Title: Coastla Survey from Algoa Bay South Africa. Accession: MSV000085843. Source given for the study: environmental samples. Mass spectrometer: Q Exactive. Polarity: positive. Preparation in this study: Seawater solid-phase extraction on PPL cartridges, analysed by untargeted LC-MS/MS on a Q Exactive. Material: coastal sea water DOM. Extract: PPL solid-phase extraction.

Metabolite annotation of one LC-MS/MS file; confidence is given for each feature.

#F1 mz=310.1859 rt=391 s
87.045 (10, C4H7O2+), 131.070 (43, C6H11O3+), 145.086 (100, C7H13O3+), 239.010 (6), 247.133 (5), 275.128 (5), 293.136 (8), 310.182 (5)
ID: Ion C13H28NO7+, likely [M+NH4]+ of C13H24O7; structure open. Confidence 0.97.

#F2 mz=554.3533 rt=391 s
86.061 (3, C4H8NO+), 117.055 (19, C5H9O3+), 146.081 (7, C6H12NO3+), 160.097 (72, C7H14NO3+), 172.097 (4, C8H14NO3+), 186.112 (6, C9H16NO3+), 202.107 (3, C9H16NO4+), 204.123 (4, C9H18NO4+), 220.118 (3, C9H18NO5+), 536.343 (9, C26H50NO10+ (H2O lost)), 554.354 (100, C26H52NO11+ precursor)
ID: Ion C26H52NO11+, likely [M+H]+ of C26H51NO11; structure open. Confidence 0.87.

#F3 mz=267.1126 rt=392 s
119.086 (2, C9H11+), 146.060 (10, C9H8NO+), 148.076 (5, C9H10NO+), 161.096 (2), 167.085 (11, C13H11+), 175.112 (1), 189.091 (1, C12H13O2+ (C4H2N2 lost)), 189.127 (3), 207.102 (2), 207.137 (1), 231.138 (2), 249.102 (13, C16H13N2O+ (H2O lost)), 249.145 (2), 267.113 (100, C16H15N2O2+ precursor)
ID: Ion C16H15N2O2+, likely [M+H]+ of C16H14N2O2; structure open. Confidence 0.85.

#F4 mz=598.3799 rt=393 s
86.061 (3, C4H8NO+), 103.039 (4, C4H7O3+), 116.071 (3, C5H10NO2+), 130.086 (16, C6H12NO2+), 132.066 (5, C5H10NO3+), 146.081 (66, C6H12NO3+), 158.081 (4, C7H12NO3+), 160.098 (4, C7H14NO3+), 172.097 (4, C8H14NO3+), 188.092 (4, C8H14NO4+), 190.108 (5, C8H16NO4+), 206.103 (3, C8H16NO5+), 580.369 (11, C28H54NO11+ (H2O lost)), 598.383 (100, C28H56NO12+ precursor)
ID: Best formula C28H55NO12 as [M+H]+; not identified further.

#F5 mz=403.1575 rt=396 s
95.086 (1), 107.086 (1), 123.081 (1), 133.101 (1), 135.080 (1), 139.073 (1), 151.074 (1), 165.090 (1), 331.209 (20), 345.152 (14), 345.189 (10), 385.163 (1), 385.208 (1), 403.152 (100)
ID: No confident match or formula.

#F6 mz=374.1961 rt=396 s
86.061 (11, C4H8NO+), 102.055 (24, C4H8NO2+), 107.050 (10, C7H7O+), 128.071 (13, C6H10NO2+), 135.081 (72, C9H11O+), 146.081 (24, C6H12NO3+), 267.138 (29, C18H19O2+), 279.123 (5, C15H19O5+ (C6H9N lost)), 307.154 (6, C17H23O5+ (C4H5N lost)), 314.177 (6, C19H24NO3+ (C2H4O2 lost)), 321.170 (6, C18H25O5+ (C3H3N lost)), 339.143 (6), 339.181 (7), 374.197 (100, C21H28NO5+ precursor)
ID: Ion C21H28NO5+, likely [M+H]+ of C21H27NO5; structure open. Confidence 0.98.

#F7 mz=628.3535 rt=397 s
87.045 (5, C4H7O2+), 117.055 (25, C5H9O3+), 145.086 (4, C7H13O3+), 146.081 (9, C6H12NO3+), 160.097 (100, C7H14NO3+), 186.113 (5, C9H16NO3+), 204.123 (6, C9H18NO4+), 364.196 (4, C16H30NO8+), 408.223 (7, C18H34NO9+), 466.265 (5, C21H40NO10+), 628.353 (86, C28H54NO14+ precursor)
ID: Level 4: C28H53NO14 | [M+H]+.

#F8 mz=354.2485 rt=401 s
87.045 (11, C4H7O2+), 117.055 (4, C5H9O3+), 117.091 (11, C6H13O2+), 131.070 (33, C6H11O3+), 145.086 (100, C7H13O3+), 337.221 (6)
ID: Ion C16H36NO7+, likely [M+NH4]+ of C16H32O7; structure open. Confidence 0.87.

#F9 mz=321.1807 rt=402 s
97.065 (16, C6H9O+), 108.045 (14, C6H6NO+), 122.060 (36, C7H8NO+), 138.091 (42, C8H12NO+), 140.107 (20, C8H14NO+), 150.055 (66, C8H8NO2+), 152.071 (11, C8H10NO2+), 164.070 (24, C9H10NO2+), 230.117 (12, C14H16NO2+ (C3H9NO2 lost)), 244.133 (14, C15H18NO2+ (C2H7NO2 lost)), 272.128 (40, C16H18NO3+ (CH7NO lost)), 289.154 (100, C16H21N2O3+ (CH4O lost)), 304.154 (13, C17H22NO4+ (NH3 lost)), 321.179 (18, C17H25N2O4+ precursor)
ID: Ion C17H25N2O4+, likely [M+H]+ of C17H24N2O4; structure open. Confidence 0.81.

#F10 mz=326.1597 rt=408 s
83.013 (15, C4H3O2+), 131.070 (18, C6H11O3+), 145.086 (12, C7H13O3+), 157.101 (19, C12H13+), 159.117 (26, C12H15+), 175.112 (14, C12H15O+), 203.107 (86, C13H15O2+), 213.091 (15, C14H13O2+), 231.102 (51, C14H15O3+ (C2H9NO3 lost)), 259.096 (84, C15H15O4+ (CH9NO2 lost)), 277.107 (100, C15H17O5+ (CH7NO lost)), 291.159 (14), 309.133 (11, C16H21O6+ (NH3 lost)), 309.170 (12)
ID: Ion C16H24NO6+, likely [M+NH4]+ of C16H20O6; structure open. Confidence 0.98.
Possible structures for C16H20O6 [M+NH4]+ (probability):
- COC1OC(=O)CC2C3CCCC4(C)C(=O)OC(C34)C3OC123 (0.23)
- COC1OC(=O)C=C2C3CCCC4(C)C(=O)OC(C(O)C21)C34 (0.03)
- other (0.74)

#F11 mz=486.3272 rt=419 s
87.045 (6, C4H7O2+), 117.055 (21, C5H9O3+), 117.091 (5, C6H13O2+), 131.070 (100, C6H11O3+), 145.086 (14, C7H13O3+), 175.097 (9, C8H15O4+)
ID: Ion C22H48NO10+, likely [M+NH4]+ of C22H44O10; structure open. Confidence 0.93.
Possible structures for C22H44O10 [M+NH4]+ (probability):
- COCCOCCOCCOCCOCCOCCOCCOCCC(=O)OC(C)(C)C (0.18)
- CCCCOCCOCCOCCOCCOCCOCCOCCOCCC(=O)OC (0.09)
- CCOC(=O)CCOCCOCCOCCOCCOCCOCCOCCOC(C)C (0.08)
- other (0.65)

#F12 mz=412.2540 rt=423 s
103.076 (14, C5H11O2+), 117.055 (14, C5H9O3+), 131.070 (100, C6H11O3+), 253.080 (4)
ID: Ion C18H38NO9+, likely [M+NH4]+ of C18H34O9; structure open. Confidence 0.90.
